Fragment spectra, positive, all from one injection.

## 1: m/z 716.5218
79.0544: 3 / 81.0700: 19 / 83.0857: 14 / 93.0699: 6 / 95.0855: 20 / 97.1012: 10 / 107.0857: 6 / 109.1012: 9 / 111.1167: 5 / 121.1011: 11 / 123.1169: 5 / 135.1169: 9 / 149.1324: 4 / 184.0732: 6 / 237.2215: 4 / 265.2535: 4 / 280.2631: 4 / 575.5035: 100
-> Composition C39H75NO8P+; not identified further. Likely class: Glycerophospholipids. (p = 1.00). Elutes at 628 s.
Assigned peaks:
- m/z 81.0700 C6H9+
- m/z 83.0857 C6H11+
- m/z 93.0699 C7H9+
- m/z 95.0855 C7H11+
- m/z 97.1012 C7H13+
- m/z 107.0857 C8H11+
- m/z 109.1012 C8H13+
- m/z 111.1167 C8H15+
- m/z 121.1011 C9H13+
- m/z 123.1169 C9H15+
- m/z 135.1169 C10H15+
- m/z 149.1324 C11H17+
- m/z 184.0732 C5H15NO4P+
- m/z 265.2535 C18H33O+
- m/z 280.2631 C18H34NO+
- m/z 575.5035 C37H67O4+

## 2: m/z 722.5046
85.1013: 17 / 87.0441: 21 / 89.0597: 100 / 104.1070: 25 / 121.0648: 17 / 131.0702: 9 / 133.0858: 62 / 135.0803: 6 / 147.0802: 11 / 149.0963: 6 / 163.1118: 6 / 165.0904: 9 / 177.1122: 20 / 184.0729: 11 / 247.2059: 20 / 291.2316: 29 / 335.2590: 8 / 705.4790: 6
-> Composition C37H72NO12+; not identified further. Likely class: Phenol ethers. (p = 0.97). Elutes at 628 s.
Assigned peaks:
- m/z 85.1013 C6H13+
- m/z 87.0441 C4H7O2+
- m/z 89.0597 C4H9O2+
- m/z 121.0648 C8H9O+
- m/z 131.0702 C6H11O3+
- m/z 133.0858 C6H13O3+
- m/z 135.0803 C9H11O+
- m/z 147.0802 C10H11O+
- m/z 149.0963 C10H13O+
- m/z 163.1118 C11H15O+
- m/z 165.0904 C10H13O2+
- m/z 177.1122 C8H17O4+
- m/z 184.0729 C9H12O4+•
- m/z 247.2059 C17H27O+
- m/z 291.2316 C19H31O2+
- m/z 335.2590 C21H35O3+
- m/z 705.4790 C37H69O12+ (NH3 lost)

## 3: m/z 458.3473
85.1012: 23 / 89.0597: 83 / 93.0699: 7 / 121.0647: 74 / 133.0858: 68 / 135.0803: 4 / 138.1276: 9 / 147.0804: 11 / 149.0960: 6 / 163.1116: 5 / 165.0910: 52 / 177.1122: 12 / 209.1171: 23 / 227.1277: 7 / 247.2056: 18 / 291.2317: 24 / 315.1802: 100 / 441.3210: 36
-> Composition C25H48NO6+; not identified further. Likely class: Benzene and substituted derivatives. (p = 1.00). Elutes at 632 s.
Assigned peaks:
- m/z 85.1012 C6H13+
- m/z 93.0699 C7H9+
- m/z 121.0647 C8H9O+
- m/z 135.0803 C9H11O+
- m/z 147.0804 C10H11O+
- m/z 149.0960 C10H13O+
- m/z 163.1116 C11H15O+
- m/z 165.0910 C10H13O2+
- m/z 209.1171 C12H17O3+
- m/z 227.1277 C12H19O4+
- m/z 247.2056 C17H27O+
- m/z 315.1802 C16H27O6+
- m/z 441.3210 C25H45O6+ (NH3 lost)

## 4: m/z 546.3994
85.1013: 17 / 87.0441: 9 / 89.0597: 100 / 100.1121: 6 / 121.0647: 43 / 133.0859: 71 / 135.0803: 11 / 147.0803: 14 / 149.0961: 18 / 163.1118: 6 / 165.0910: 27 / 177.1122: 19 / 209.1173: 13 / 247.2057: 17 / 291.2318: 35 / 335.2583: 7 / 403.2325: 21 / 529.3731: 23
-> Composition C29H56NO8+; not identified further. Likely class: Benzene and substituted derivatives. (p = 1.00). Elutes at 632 s.
Assigned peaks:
- m/z 85.1013 C6H13+
- m/z 87.0441 C4H7O2+
- m/z 121.0647 C8H9O+
- m/z 135.0803 C9H11O+
- m/z 147.0803 C10H11O+
- m/z 149.0961 C10H13O+
- m/z 163.1118 C11H15O+
- m/z 165.0910 C10H13O2+
- m/z 209.1173 C12H17O3+
- m/z 247.2057 C17H27O+
- m/z 291.2318 C19H31O2+
- m/z 403.2325 C20H35O8+
- m/z 529.3731 C29H53O8+ (NH3 lost)

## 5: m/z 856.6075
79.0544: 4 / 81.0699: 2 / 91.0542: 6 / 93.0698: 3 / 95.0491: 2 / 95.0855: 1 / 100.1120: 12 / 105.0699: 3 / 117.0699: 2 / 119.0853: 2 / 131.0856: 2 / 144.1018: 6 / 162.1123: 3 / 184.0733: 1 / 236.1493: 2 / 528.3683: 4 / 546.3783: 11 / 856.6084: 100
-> Level 3: DGTS 44:12 | C54H81NO7 | [M+H]+. Elutes at 642 s.
Assigned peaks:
- m/z 79.0544 C6H7+
- m/z 81.0699 C6H9+
- m/z 91.0542 C7H7+
- m/z 93.0698 C7H9+
- m/z 95.0491 C6H7O+
- m/z 95.0855 C7H11+
- m/z 100.1120 C6H14N+
- m/z 105.0699 C8H9+
- m/z 117.0699 C9H9+
- m/z 119.0853 C9H11+
- m/z 131.0856 C10H11+
- m/z 144.1018 C7H14NO2+
- m/z 162.1123 C7H16NO3+
- m/z 236.1493 C10H22NO5+
- m/z 528.3683 C32H50NO5+
- m/z 546.3783 C32H52NO6+
- m/z 856.6084 precursor

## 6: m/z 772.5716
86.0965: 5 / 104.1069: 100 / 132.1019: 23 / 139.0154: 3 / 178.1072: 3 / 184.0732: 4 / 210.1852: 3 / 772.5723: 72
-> Ion formula probably C46H78NO8+. Elutes at 643 s.
Assigned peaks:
- m/z 86.0965 C5H12N+
- m/z 104.1069 C5H14NO+
- m/z 132.1019 C6H14NO2+
- m/z 772.5723 precursor

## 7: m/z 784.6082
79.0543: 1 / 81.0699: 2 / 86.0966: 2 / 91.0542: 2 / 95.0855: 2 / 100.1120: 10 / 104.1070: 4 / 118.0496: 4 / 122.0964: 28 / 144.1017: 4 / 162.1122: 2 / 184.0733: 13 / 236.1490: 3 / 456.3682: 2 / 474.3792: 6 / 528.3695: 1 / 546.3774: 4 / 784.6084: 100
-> [M+H]+ of DGTS 38:6, C48H81NO7 (rule-based lipid annotation). Elutes at 648 s.
Assigned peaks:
- m/z 79.0543 C6H7+
- m/z 81.0699 C6H9+
- m/z 91.0542 C7H7+
- m/z 95.0855 C7H11+
- m/z 100.1120 C6H14N+
- m/z 118.0496 C4H8NO3+
- m/z 122.0964 C8H12N+
- m/z 144.1017 C7H14NO2+
- m/z 162.1122 C7H16NO3+
- m/z 236.1490 C10H22NO5+
- m/z 456.3682 C26H50NO5+
- m/z 474.3792 C26H52NO6+
- m/z 528.3695 C32H50NO5+
- m/z 546.3774 C32H52NO6+
- m/z 784.6084 precursor

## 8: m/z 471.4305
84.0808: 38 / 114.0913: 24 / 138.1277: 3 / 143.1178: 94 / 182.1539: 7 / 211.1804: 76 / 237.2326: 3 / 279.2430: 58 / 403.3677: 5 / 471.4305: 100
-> Ion C31H55N2O+, likely [M+H]+ of C31H54N2O; structure open. Likely class: Prenol lipids. (p = 0.94). Elutes at 651 s.
Assigned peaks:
- m/z 84.0808 C5H10N+
- m/z 114.0913 C6H12NO+
- m/z 143.1178 C7H15N2O+
- m/z 182.1539 C11H20NO+
- m/z 211.1804 C12H23N2O+
- m/z 279.2430 C17H31N2O+
- m/z 403.3677 C26H47N2O+ (C5H8 lost)
- m/z 471.4305 precursor

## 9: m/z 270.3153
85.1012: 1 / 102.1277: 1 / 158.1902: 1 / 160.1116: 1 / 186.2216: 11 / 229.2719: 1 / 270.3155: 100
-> Composition C18H40N+; not identified further. Likely class: Organonitrogen compounds. (p = 1.00). Elutes at 652 s.
Assigned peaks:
- m/z 85.1012 C6H13+
- m/z 102.1277 C6H16N+
- m/z 158.1902 C10H24N+
- m/z 186.2216 C12H28N+ (C6H12 lost)
- m/z 270.3155 precursor

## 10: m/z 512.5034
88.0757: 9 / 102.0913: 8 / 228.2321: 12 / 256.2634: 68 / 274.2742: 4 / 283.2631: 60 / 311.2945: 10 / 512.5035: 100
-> Composition C32H66NO3+; not identified further. (p = 0.99). Elutes at 676 s.
Assigned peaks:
- m/z 88.0757 C4H10NO+
- m/z 102.0913 C5H12NO+
- m/z 228.2321 C14H30NO+
- m/z 256.2634 C16H34NO+
- m/z 274.2742 C16H36NO2+
- m/z 283.2631 C18H35O2+
- m/z 311.2945 C20H39O2+
- m/z 512.5035 precursor

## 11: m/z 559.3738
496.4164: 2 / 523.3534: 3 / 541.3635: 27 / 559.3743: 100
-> Ion formula probably C32H51N2O6+. (p = 0.57). Elutes at 680 s.
Structure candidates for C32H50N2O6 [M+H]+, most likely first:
- CC1CC(C)CC(C)C(O)C(C#N)=CC=CCC(C2CCCC2C(=O)N2CCOCC2)OC(=O)CC(O)C(C)C1 12%
- CC1(C)CC(C(CC(=O)O)NC(=O)CON=C2C=C3CCC4C(CCC5(C)C4CCC5(C)O)C3(C)CC2)CCO1 4%
- not listed 84%
Assigned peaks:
- m/z 523.3534 C32H47N2O4+ (2 H2O lost)
- m/z 541.3635 C32H49N2O5+ (H2O lost)
- m/z 559.3743 precursor

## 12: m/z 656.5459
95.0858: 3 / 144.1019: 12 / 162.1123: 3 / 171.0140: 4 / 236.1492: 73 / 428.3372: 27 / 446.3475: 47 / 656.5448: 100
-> Level 3: DGTS 28:0 | C38H73NO7 | [M+H]+. Elutes at 687 s.
Assigned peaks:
- m/z 95.0858 C7H11+
- m/z 144.1019 C7H14NO2+
- m/z 162.1123 C7H16NO3+
- m/z 236.1492 C10H22NO5+
- m/z 428.3372 C24H46NO5+
- m/z 446.3475 C24H48NO6+
- m/z 656.5448 precursor

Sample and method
Source given for the study: environmental samples
Acquired on: Q Exactive
Preparation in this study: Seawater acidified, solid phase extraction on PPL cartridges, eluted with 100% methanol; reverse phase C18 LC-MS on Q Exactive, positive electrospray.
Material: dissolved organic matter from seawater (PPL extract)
Extract: solid phase extraction (PPL), methanol
Method: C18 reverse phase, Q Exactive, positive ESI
Project: Lab ETNP 2017 and 2018
